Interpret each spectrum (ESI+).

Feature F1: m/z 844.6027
184.0742:10[C5H15NO4P+] 659.5952:100[C43H79O4+] 786.5980:78[C44H85NO8P+ (C2H2O2 lost)] 844.6087:52[C46H87NO10P+ precursor]
Annotation?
Ion C46H87NO10P+, likely [M+H]+ of C46H86NO10P; structure open. Likely class: Glycerophospholipids. It comes off at 7.1 min.

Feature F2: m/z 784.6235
184.0736:85[C5H15NO4P+] 185.0760:5 262.2528:12[C18H32N+] 389.3066:4 530.3147:4 574.5553:4[C38H72NO2+] 579.5228:4 586.5522:28 599.5018:3 600.5054:3 601.5056:12 604.5635:33[C39H74NO3+] 622.5735:3 625.5141:5[C34H74O7P+] 641.5772:3 643.5522:16 723.4901:4 725.4946:18 752.5641:3 760.5865:21 766.6124:100[C45H85NO6P+ (H2O lost)] 782.5651:25
Best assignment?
Formula only (level 4): ion C45H87NO7P+; adduct uncertain. It comes off at 7.2 min.

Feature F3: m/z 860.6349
184.0759:3 675.6288:100[C44H83O4+] 784.6533:2 802.6262:22 860.6414:63[C47H91NO10P+ precursor]
Which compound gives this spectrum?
Composition C47H91NO10P+; not identified further. Likely class: Glycerophospholipids. It comes off at 7.8 min.

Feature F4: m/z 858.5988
184.0732:17[C5H15NO4P+] 758.5692:2 759.5673:10[C46H80O6P+ (C4H5NO2 lost)] 778.6486:1 858.5967:100[C50H85NO8P+ precursor]
Identity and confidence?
Ion C50H85NO8P+, likely [M+H]+ of C50H84NO8P; structure open. Likely class: Glycerophospholipids. It comes off at 6.6 min.

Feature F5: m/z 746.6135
184.0734:28[C9H12O4+•] 185.0767:2 284.2937:4 300.2912:3 548.5373:5[C36H70NO2+] 549.5423:5[C40H69+] 566.5480:73[C36H72NO3+] 577.5166:6 584.5605:100[C36H74NO4+] 605.5447:5 711.5930:15 728.6022:2 729.6052:10
What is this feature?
Ion C42H84NO9+, likely [M+H]+ of C42H83NO9; structure open. Likely class: Sphingolipids. It comes off at 6.9 min.

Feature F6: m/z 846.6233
184.0745:7 661.6092:100 788.6129:54[C44H87NO8P+ (C2H2O2 lost)] 846.6197:35[C46H89NO10P+ precursor]
What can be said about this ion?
Ion C46H89NO10P+, likely [M+H]+ of C46H88NO10P; structure open. Likely class: Glycerophospholipids. It comes off at 7.5 min.

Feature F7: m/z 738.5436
131.0868:1 184.0748:2[C12H10NO+] 185.0759:1 186.0801:1 203.1811:1 227.1800:1 262.2518:1 263.2645:1 269.2247:1 280.3041:1 293.2847:1 330.2809:1 339.2964:1 361.2721:31[C23H37O3+] 378.2766:15 452.3122:1 484.2825:2[C25H43NO6P+] 597.5232:12[C40H69O3+] 720.5285:3[C42H75NO6P+ (H2O lost)] 738.5402:100[C42H77NO7P+ precursor]
Identity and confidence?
Composition C42H77NO7P+; not identified further. Likely class: Glycerophospholipids. It comes off at 7.0 min.

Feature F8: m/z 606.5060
149.1299:2 233.1885:10[C16H25O+] 269.2240:3 285.2390:9 285.2558:2 287.2310:3 307.2288:14[C19H31O3+] 337.2733:15[C21H37O3+] 338.1968:2 339.2901:100[C21H39O3+] 571.4684:28[C37H63O4+ (H2O + NH3 lost)] 589.4814:15[C37H65O5+ (NH3 lost)]
Annotation?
diacylglycerol; DG 16:3_18:1; C37H64O5; [M+NH4]+. Double-bond positions are not determined. It comes off at 7.1 min.

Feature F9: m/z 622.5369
263.2382:3 323.2649:3 325.2721:73[C20H37O3+] 337.2748:71[C21H37O3+] 339.2921:7 531.4737:3 587.5019:100[C38H67O4+ (H2O + NH3 lost)] 605.5145:31[C38H69O5+ (NH3 lost)] 622.5405:64[C38H72NO5+ precursor]
Best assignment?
Fragments are those of a diacylglycerol. Mass fits DG 17:1_18:2, C38H68O5, as [M+NH4]+. Double-bond positions are not determined. It comes off at 7.5 min.

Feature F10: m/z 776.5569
184.0741:10[C5H15NO4P+] 185.0771:3 294.3159:2 307.2995:2[C21H39O+] 385.2739:57 392.2921:27 508.2811:4[C27H43NO6P+] 635.5370:16 758.5462:2 776.5643:100[C45H79NO7P+ precursor]
Which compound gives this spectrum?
Composition C45H79NO7P+; not identified further. Likely class: Glycerophospholipids. It comes off at 7.3 min.

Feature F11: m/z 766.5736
184.0736:21[C5H15NO4P+] 339.2895:1 526.3282:1 625.5170:39 766.5670:100[C44H81NO7P+ precursor]
Which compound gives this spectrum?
ether phosphatidylcholine; PC O-36:5; C44H80NO7P; [M+H]+. Sum composition; the individual chains are not resolved. It comes off at 6.8 min.

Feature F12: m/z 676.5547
119.0804:1 123.1168:1 135.1186:1 163.1533:2 175.1503:1 245.2310:1 261.2142:4 263.2388:5[C18H31O+] 377.2734:7 379.2853:30[C23H39O4+] 381.3015:11[C23H41O4+] 405.2973:4[C25H41O4+] 407.3017:2 407.3188:2[C25H43O4+] 571.4667:8 599.4946:11[C38H65NO4+•] 599.5239:1[C36H71O6+ (C5H3N lost)] 641.5396:4[C41H71NO4+•] 659.5175:15 674.3990:1 676.5472:100[C41H74NO6+ precursor]
Which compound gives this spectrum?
Composition C41H74NO6+; not identified further. Likely class: Glycerolipids. It comes off at 7.8 min.

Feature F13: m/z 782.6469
262.2526:16[C18H32N+] 264.2689:15[C18H34N+] 572.5748:2 584.5732:15 586.5897:2 602.5845:47[C40H76NO2+] 620.5941:7[C40H78NO3+] 641.5742:3 764.6373:100[C46H86NO7+ (H2O lost)] 782.6446:40[C46H88NO8+ precursor]
What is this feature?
Composition C46H88NO8+; not identified further. Likely class: Sphingolipids. It comes off at 7.5 min.

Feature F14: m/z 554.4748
95.0867:3 183.1728:2 255.1936:4 257.2099:44[C15H29O3+] 263.2376:4[C18H31O+] 283.2255:7[C17H31O3+] 311.2585:9[C19H35O3+] 337.2727:54[C21H37O3+] 339.2876:11[C21H39O3+] 519.4382:100[C33H59O4+ (H2O + NH3 lost)] 537.4482:10[C33H61O5+ (NH3 lost)] 554.4735:37[C33H64NO5+ precursor]
Identity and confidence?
Lipid: DG 12:0_18:2 (C33H60O5, [M+NH4]+). It comes off at 6.5 min.

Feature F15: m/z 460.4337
333.3530:4[C24H45+] 351.3615:12[C24H47O+] 369.3727:6[C24H49O2+ (C3H9NO2 lost)] 425.3976:100[C27H53O3+ (H2O + NH3 lost)] 443.4088:52[C27H55O4+ (NH3 lost)] 460.4340:14[C27H58NO4+ precursor]
What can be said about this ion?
Ion C27H58NO4+, likely [M+NH4]+ of C27H54O4; structure open. Likely class: Glycerolipids. It comes off at 6.4 min.

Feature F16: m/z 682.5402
91.0563:2 123.1172:2 133.1048:2 147.1162:2 189.1680:2 203.1826:2 213.1650:1 245.2334:1 263.2391:1 269.2259:2 287.2391:2 293.2232:3 311.2337:3 311.2466:2 337.2724:68[C21H37O3+] 361.2734:16[C23H37O3+] 385.2713:11[C25H37O3+] 573.4699:2 647.5005:9[C43H67O4+ (H2O + NH3 lost)] 647.5252:3 665.5073:26 682.5352:100[C43H72NO5+ precursor]
Which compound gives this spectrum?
diacylglycerol; DG 40:8; C43H68O5; [M+NH4]+. It comes off at 7.2 min.

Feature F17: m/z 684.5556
227.1792:2 265.2535:2 293.2267:5[C22H29+] 311.2376:10[C22H31O+] 337.2725:2 339.2888:92[C21H39O3+] 341.3042:4[C21H41O3+] 383.3175:3 385.2752:16[C25H37O3+] 649.5194:15[C43H69O4+ (H2O + NH3 lost)] 649.5712:21 667.5284:25[C43H71O5+ (NH3 lost)] 684.5551:100[C43H74NO5+ precursor]
Identity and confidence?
[M+NH4]+ of DG 18:1_22:6, C43H70O5 (rule-based lipid annotation). Double-bond positions are not determined. It comes off at 7.6 min.

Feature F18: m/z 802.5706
184.0730:20[C5H15NO4P+] 339.2885:6[C21H39O3+] 340.2923:2 390.2746:5[C20H41NO4P+] 413.3050:12 522.3516:4 577.5163:2 661.5543:5 702.5393:3 703.5454:10[C43H76O5P+ (C4H5NO2 lost)] 742.4977:6 744.5846:100 774.5912:2 802.5786:79[C47H81NO7P+ precursor]
Annotation?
Composition C47H81NO7P+; not identified further. Likely class: Glycerophospholipids. It comes off at 7.2 min.

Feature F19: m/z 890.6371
264.2687:12[C18H34N+] 612.6053:12 630.6164:26[C42H80NO2+] 648.6252:4 792.6680:100[C48H90NO7+ (H2O4S lost)] 810.6785:25[C48H92NO8+ (SO3 lost)] 872.6240:2 890.6331:23[C48H92NO11S+ precursor]
Identity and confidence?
Composition C48H92NO11S+; not identified further. Likely class: Sphingolipids. It comes off at 6.7 min.

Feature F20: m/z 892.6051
184.0728:2 615.5671:3 632.6198:3 648.6262:3 650.6347:5 689.6289:2 707.5939:100 794.6486:2 812.6801:5 834.5970:21[C48H85NO8P+ (C2H2O2 lost)] 892.6019:87[C50H87NO10P+ precursor]
Best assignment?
[M+H]+ of PS 44:6, C50H86NO10P (rule-based lipid annotation). It comes off at 6.5 min.

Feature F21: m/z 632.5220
81.0709:2 135.1169:2 149.1341:2 243.2108:3 245.2286:2 261.2219:12[C18H29O+] 263.2382:3 317.2554:3 333.2389:2 335.2585:64[C21H35O3+] 337.2719:85[C21H37O3+] 339.2864:4 489.3543:3 523.4486:5[C36H59O2+] 597.4853:74[C39H65O4+ (H2O + NH3 lost)] 615.4947:93[C39H67O5+ (NH3 lost)] 632.5257:100[C39H70NO5+ precursor]
Best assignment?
diacylglycerol; DG 18:2_18:3; C39H66O5; [M+NH4]+. Double-bond positions are not determined. It comes off at 7.0 min.

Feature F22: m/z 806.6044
184.0764:3[C12H10NO+] 264.2696:1 265.2768:1 343.3006:1 385.2719:1 386.2791:1 389.3073:5 390.2785:11 392.2981:1 415.3193:3[C27H43O3+] 417.3376:30[C27H45O3+] 418.3103:3 421.3374:1 512.3121:1 540.3494:1 602.5856:1 604.5872:3 665.5881:12[C45H77O3+] 748.6025:1 788.5889:2 788.6351:1 806.6047:100[C47H85NO7P+ precursor]
Which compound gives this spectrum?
Composition C47H85NO7P+; not identified further. Likely class: Glycerophospholipids. It comes off at 7.8 min.

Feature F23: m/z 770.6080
184.0732:38[C5H15NO4P+] 185.0754:6 186.0777:2 250.2540:1 262.2524:12[C18H32N+] 328.3220:2 560.5388:4[C37H70NO2+] 572.5385:22[C38H70NO2+] 574.5472:3 590.5470:30 608.5594:2 627.5361:4[C41H71O4+] 628.5344:4 629.5382:34 752.6002:69[C44H83NO6P+ (H2O lost)] 760.5789:24 761.5848:51 762.5882:49 763.5920:17 770.5994:100[C44H85NO7P+ precursor]
Identity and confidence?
Level 3: PC O-36:3 | C44H84NO7P | [M+H]+. It comes off at 6.9 min.

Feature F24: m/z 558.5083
211.2083:2 264.2714:10 285.2440:29[C17H33O3+] 313.2750:30[C19H37O3+] 341.3014:3 523.4707:100[C33H63O4+ (H2O + NH3 lost)] 541.4911:3 558.5084:12[C33H68NO5+ precursor]
What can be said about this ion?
DG 14:0_16:0, C33H64O5, [M+NH4]+; diacylglycerol by its class-specific fragments. The spectrum gives chain length, not branching or attachment site. It comes off at 7.4 min.

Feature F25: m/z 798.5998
184.0729:5[C5H15NO4P+] 251.2593:2 264.2681:6[C18H34N+] 265.2711:5 599.5942:2 600.5991:6 616.6044:2 617.6061:6 618.6059:18 636.6190:3 657.5784:85[C43H77O4+] 779.6672:2 780.6583:62 790.6111:2 798.6075:100[C45H85NO8P+ precursor]
Which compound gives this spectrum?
Composition C45H85NO8P+; not identified further. Likely class: Glycerophospholipids. It comes off at 7.7 min.

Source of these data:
Source: Mus musculus
Genotype: wild type
Method: QTOF positive mode
Time: 36 weeks of age
Strain: BL6 (C57BL/6J)
Material: sciatic nerve
Treatment: high-fat diet (54% kcal lard)
Dataset: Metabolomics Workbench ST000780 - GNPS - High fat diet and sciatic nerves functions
